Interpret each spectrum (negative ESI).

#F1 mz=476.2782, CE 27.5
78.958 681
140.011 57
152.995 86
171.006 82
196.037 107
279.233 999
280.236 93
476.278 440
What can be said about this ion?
Peaks explained: 279.233 C18H31O2-, 196.037 C5H11NO5P-, 171.006 C3H8O6P-. Level 3: LPE 18:2 | C23H44NO7P | [M-H]-. The chain is known only by its carbons and double bonds.

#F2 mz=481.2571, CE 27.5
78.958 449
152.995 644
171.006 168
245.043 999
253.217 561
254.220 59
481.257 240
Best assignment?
Assigned ions: 253.217 C16H29O2-, 245.043 C6H14O8P-. Level 3: LPG 16:1 | C22H43O9P | [M-H]-. Double-bond position and branching are not determined.

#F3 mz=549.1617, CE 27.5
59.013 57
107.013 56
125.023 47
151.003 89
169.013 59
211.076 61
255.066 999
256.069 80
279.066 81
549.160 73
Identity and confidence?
Peaks explained: 279.066 C17H11O4-, 255.066 C15H11O4-, 211.076 C14H11O2-, 169.013 C7H5O5-. C26H29O13-; most likely C26H30O13 as [M-H]-. No structure assigned. Estimated probability 0.98.
Ranked candidates for C26H30O13 [M-H]-: O=C1CC(c2ccccc2)Oc2cc(OC3OC(COC4OC(CO)C(O)C4O)C(O)C(O)C3O)cc(O)c21 (38%); O=C1CC(c2ccccc2)Oc2cc(OC3OC(CO)C(O)C(O)C3OC3OCC(O)C(O)C3O)cc(O)c21 (17%); Neoliquiritin 2''-apioside, O=C1CC(c2ccc(O)cc2)Oc2cc(OC3OC(CO)C(O)C(O)C3OC3OCC(O)(CO)C3O)ccc21 (3%); none of these (42%)

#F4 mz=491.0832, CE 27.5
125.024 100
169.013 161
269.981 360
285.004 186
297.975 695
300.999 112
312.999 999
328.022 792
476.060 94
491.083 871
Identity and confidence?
C22H19O13-; most likely C22H20O13 as [M-H]-. No structure assigned. Estimated probability 0.99.
Ranked candidates for C22H20O13 [M-H]-: 3,3'-Di-O-Methylellagic Acid 4'-Glucoside, COc1c(O)cc2c(=O)oc3c(OC)c(OC4OC(CO)C(O)C(O)C4O)cc4c(=O)oc1c2c34 (20%); COc1cc2c(=O)oc3c(OC)c(OC4OC(CO)C(O)C(O)C4O)cc4c(=O)oc(c1O)c2c34 (in silico) (3%); COc1c(O)cc2c(=O)oc3c(OC)c(OC4OC(OC)C(O)C(O)C4O)cc4c(=O)oc1c2c34 (3%); none of these (74%)

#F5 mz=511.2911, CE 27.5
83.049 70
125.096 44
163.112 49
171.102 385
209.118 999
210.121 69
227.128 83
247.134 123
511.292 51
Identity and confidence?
Main product ions: 247.134 C15H19O3-, 227.128 C12H19O4-, 209.118 C12H17O3-, 163.112 C11H15O-. C27H43O9-; most likely C27H44O9 as [M-H]-. No structure assigned. Estimated probability 0.93.

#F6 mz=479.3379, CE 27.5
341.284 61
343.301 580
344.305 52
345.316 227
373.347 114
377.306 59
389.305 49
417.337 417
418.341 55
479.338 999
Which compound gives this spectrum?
Fragment formulas: 417.337 C27H45O3-, 389.305 C25H41O3-, 377.306 C24H41O3-, 373.347 C26H45O-, 345.316 C24H41O-, 343.301 C24H39O-. Ion formula C28H47O6-; adduct and structure open. Estimated probability 0.98.

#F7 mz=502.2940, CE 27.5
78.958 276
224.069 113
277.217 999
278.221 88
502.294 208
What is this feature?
C25H45NO7P-; most likely C25H46NO7P as [M-H]-. No structure assigned. Estimated probability 0.99.
Ranked candidates for C25H46NO7P [M-H]-: CCC=CCC=CCC=CCCCCCCCC(=O)OCC(O)COP(=O)(O)OCCN(C)C (43%); none of these (57%)

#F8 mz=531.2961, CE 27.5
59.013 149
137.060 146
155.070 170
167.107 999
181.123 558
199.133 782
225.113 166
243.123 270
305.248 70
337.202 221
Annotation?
Peaks explained: 199.133 C11H19O3-, 167.107 C10H15O2-. Ion formula C30H43O8-; adduct and structure open. Estimated probability 0.96.

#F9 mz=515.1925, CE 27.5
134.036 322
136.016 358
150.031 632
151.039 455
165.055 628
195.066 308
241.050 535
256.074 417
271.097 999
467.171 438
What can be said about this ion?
Fragment formulas: 467.171 C26H27O8-, 271.097 C16H15O4-, 241.050 C14H9O4-, 195.066 C10H11O4-, 165.055 C9H9O3-, 151.039 C8H7O3-. C27H31O10-; most likely C27H32O10 as [M-H]-. No structure assigned. Estimated probability 0.99.
Ranked candidates for C27H32O10 [M-H]-: COc1cc(C(O)C(CO)Oc2ccc(C(O)C(CO)c3ccc(O)c(OC)c3)cc2OC)ccc1O (43%); COc1cc(C(O)C(CO)Oc2ccc(C(O)C(CO)Oc3ccccc3OC)cc2OC)ccc1O (4%); none of these (53%)

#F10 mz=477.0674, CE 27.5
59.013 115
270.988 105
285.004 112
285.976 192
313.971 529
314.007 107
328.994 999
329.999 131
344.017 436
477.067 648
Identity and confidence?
C21H17O13-; most likely C21H18O13 as [M-H]-. No structure assigned. Estimated probability 1.00.

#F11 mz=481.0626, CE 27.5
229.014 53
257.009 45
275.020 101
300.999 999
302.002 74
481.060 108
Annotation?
C20H17O14-; most likely C20H18O14 as [M-H]-. No structure assigned. Estimated probability 0.99.

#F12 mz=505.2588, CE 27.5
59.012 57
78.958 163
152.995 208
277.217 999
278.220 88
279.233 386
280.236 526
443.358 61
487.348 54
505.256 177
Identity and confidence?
Peaks explained: 279.233 C18H31O2-, 277.217 C18H29O2-. Level 3: LPG 18:3 | C24H43O9P | [M-H]-.

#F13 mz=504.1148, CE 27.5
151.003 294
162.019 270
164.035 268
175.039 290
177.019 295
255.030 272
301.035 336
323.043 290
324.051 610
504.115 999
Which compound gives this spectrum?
C23H22NO12-; most likely C23H23NO12 as [M-H]-. No structure assigned. Estimated probability 0.98.

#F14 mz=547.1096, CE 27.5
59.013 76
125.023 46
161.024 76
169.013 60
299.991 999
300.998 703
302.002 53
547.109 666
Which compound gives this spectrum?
C25H23O14-; most likely C25H24O14 as [M-H]-. No structure assigned. Estimated probability 0.99.

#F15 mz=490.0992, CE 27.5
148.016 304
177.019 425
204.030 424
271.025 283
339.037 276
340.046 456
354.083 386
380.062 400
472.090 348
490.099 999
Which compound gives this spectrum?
Assigned ions: 380.062 C16H14NO10-, 340.046 C17H10NO7-, 204.030 C10H6NO4-, 177.019 C9H5O4-. C22H20NO12-; most likely C22H21NO12 as [M-H]-. No structure assigned. Estimated probability 0.96.

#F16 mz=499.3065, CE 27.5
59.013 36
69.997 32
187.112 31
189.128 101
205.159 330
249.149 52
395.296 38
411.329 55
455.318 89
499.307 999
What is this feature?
Fragment formulas: 205.159 C14H21O-, 189.128 C13H17O-. C30H43O6-; most likely C30H44O6 as [M-H]-. No structure assigned. Estimated probability 0.97.
Ranked candidates for C30H44O6 [M-H]-: Officinalic acid, CC1(C)CCCC2(C)C(C(=O)O)C3CCC45OC3(CC12)OC(=O)C4C1(C)CCCC(C)(C)C1CC5=O (16%); none of these (84%)

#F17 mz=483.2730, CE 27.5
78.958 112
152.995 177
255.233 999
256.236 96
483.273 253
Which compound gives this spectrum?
lysophosphatidylglycerol; LPG 16:0; C22H45O9P; [M-H]-. The spectrum gives chain length, not branching or attachment site.

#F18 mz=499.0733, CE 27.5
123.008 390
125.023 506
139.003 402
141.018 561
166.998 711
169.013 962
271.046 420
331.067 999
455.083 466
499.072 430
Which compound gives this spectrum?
Assigned ions: 455.083 C19H19O13-, 331.067 C13H15O10-, 271.046 C11H11O8-. Ion formula C20H19O15-; adduct and structure open. Estimated probability 1.00.

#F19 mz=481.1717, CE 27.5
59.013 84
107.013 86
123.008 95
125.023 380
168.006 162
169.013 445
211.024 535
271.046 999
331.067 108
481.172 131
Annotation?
Assigned ions: 271.046 C11H11O8-, 211.024 C9H7O6-, 169.013 C7H5O5-. C23H29O11-; most likely C23H30O11 as [M-H]-. No structure assigned. Estimated probability 1.00.

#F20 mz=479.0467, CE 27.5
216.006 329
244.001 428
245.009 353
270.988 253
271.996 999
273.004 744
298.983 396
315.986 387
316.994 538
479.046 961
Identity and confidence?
C20H15O14-; most likely C20H16O14 as [M-H]-. No structure assigned. Estimated probability 0.98.

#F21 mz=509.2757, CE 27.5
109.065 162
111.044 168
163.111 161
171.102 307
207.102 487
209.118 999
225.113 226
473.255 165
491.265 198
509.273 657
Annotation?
Assigned ions: 209.118 C12H17O3-, 207.102 C12H15O3-. C27H41O9-; most likely C27H42O9 as [M-H]-. No structure assigned. Estimated probability 0.98.

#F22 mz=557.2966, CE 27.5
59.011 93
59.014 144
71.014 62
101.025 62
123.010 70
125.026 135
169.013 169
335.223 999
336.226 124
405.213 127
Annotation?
Fragments: 335.223 C20H31O4-, 169.013 C7H5O5-, 59.014 C2H3O2-. Ion formula C28H45O11-; adduct and structure open. Estimated probability 0.97.

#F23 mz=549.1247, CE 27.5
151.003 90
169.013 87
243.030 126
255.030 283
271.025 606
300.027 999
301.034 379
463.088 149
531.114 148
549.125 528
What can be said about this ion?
Assigned ions: 531.114 C25H23O13-, 463.088 C21H19O12-, 243.030 C13H7O5-, 169.013 C7H5O5-. C25H25O14-; most likely C25H26O14 as [M-H]-. No structure assigned. Estimated probability 0.99.
Ranked candidates for C25H26O14 [M-H]-: CC(O)CC(=O)OCC1OC(Oc2c(-c3ccc(O)c(O)c3)oc3cc(O)cc(O)c3c2=O)C(O)C(O)C1O (in silico) (18%); none of these (82%)

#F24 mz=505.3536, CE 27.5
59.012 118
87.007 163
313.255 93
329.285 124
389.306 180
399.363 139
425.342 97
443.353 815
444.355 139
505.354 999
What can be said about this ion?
Main product ions: 443.353 C29H47O3-, 389.306 C25H41O3-. Ion formula C30H49O6-; adduct and structure open. Estimated probability 0.99.

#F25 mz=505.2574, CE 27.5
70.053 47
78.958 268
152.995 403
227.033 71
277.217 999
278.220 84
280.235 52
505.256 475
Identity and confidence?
[M-H]- of LPG 18:3, C24H43O9P (rule-based lipid annotation).

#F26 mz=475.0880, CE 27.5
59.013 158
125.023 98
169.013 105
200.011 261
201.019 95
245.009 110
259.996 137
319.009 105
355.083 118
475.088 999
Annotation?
Fragments: 355.083 C19H15O7-, 169.013 C7H5O5-. C22H19O12-; most likely C22H20O12 as [M-H]-. No structure assigned. Estimated probability 0.97.

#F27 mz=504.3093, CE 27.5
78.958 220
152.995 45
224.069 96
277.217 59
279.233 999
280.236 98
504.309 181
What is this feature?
Peaks explained: 279.233 C18H31O2-, 277.217 C18H29O2-, 224.069 C7H15NO5P-. C25H47NO7P-; most likely C25H48NO7P as [M-H]-. No structure assigned. Likely class: Glycerophospholipids. Estimated probability 0.99.
Ranked candidates for C25H48NO7P [M-H]-: CCCCCC=CCC=CCCCCCCCC(=O)OCC(O)COP(=O)(O)OCCN(C)C (in silico) (13%); CCCCCC=CCC=CCCCCCCCC(=O)OC(CO)COP(=O)(O)OCCN(C)C (13%); none of these (74%)

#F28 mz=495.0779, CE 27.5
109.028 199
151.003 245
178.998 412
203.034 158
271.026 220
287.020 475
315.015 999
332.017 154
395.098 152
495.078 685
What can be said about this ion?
C21H19O14-; most likely C21H20O14 as [M-H]-. No structure assigned. Estimated probability 0.98.

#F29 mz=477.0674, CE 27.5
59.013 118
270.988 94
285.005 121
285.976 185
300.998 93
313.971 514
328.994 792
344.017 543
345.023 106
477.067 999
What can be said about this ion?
C21H17O13-; most likely C21H18O13 as [M-H]-. No structure assigned. Estimated probability 1.00.

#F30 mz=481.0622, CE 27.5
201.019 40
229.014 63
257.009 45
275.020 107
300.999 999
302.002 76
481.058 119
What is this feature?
C20H17O14-; most likely C20H18O14 as [M-H]-. No structure assigned. Estimated probability 1.00.

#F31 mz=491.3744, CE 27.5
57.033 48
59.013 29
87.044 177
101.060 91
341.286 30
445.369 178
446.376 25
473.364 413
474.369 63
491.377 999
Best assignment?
Main product ions: 473.364 C30H49O4-, 445.369 C29H49O3-, 341.286 C24H37O-. Ion formula C30H51O5-; adduct and structure open. Estimated probability 1.00.

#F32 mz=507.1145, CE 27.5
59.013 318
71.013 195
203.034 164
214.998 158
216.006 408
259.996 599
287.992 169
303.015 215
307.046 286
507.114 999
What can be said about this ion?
Fragments: 307.046 C14H11O8-, 203.034 C11H7O4-. C23H23O13-; most likely C23H24O13 as [M-H]-. No structure assigned. Estimated probability 0.96.

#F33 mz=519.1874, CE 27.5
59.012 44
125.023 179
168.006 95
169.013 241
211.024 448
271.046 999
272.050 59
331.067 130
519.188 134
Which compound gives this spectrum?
C26H31O11-; most likely C26H32O11 as [M-H]-. No structure assigned. Estimated probability 0.94.

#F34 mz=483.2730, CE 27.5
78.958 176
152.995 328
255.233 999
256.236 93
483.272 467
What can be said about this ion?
lysophosphatidylglycerol; LPG 16:0; C22H45O9P; [M-H]-.

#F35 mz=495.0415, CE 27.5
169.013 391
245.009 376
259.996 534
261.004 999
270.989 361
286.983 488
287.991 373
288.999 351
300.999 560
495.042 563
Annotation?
Ion formula C20H15O15-; adduct and structure open. Estimated probability 0.98.

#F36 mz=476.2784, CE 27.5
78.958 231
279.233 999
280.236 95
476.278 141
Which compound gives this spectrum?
Level 3: LPE 18:2 | C23H44NO7P | [M-H]-.

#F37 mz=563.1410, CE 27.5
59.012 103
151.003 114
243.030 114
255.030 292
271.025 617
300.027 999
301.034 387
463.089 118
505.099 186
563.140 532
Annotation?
Fragment formulas: 505.099 C23H21O13-, 463.089 C21H19O12-, 243.030 C13H7O5-. C26H27O14-; most likely C26H28O14 as [M-H]-. No structure assigned. Likely class: Flavonoids. Estimated probability 0.99.

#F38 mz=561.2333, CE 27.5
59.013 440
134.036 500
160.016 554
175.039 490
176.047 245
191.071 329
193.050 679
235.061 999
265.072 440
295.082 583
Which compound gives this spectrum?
Fragment formulas: 295.082 C14H15O7-, 265.072 C13H13O6-, 235.061 C12H11O5-, 193.050 C10H9O4-, 191.071 C11H11O3-, 175.039 C10H7O3-. C29H37O11-; most likely C29H38O11 as [M-H]-. No structure assigned. Estimated probability 0.98.

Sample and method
Study organism: Triadica sebifera
Instrument: Q Exactive
Study: Reference metabolome of Triadica sebifera, several tissues, redundant spectra removed
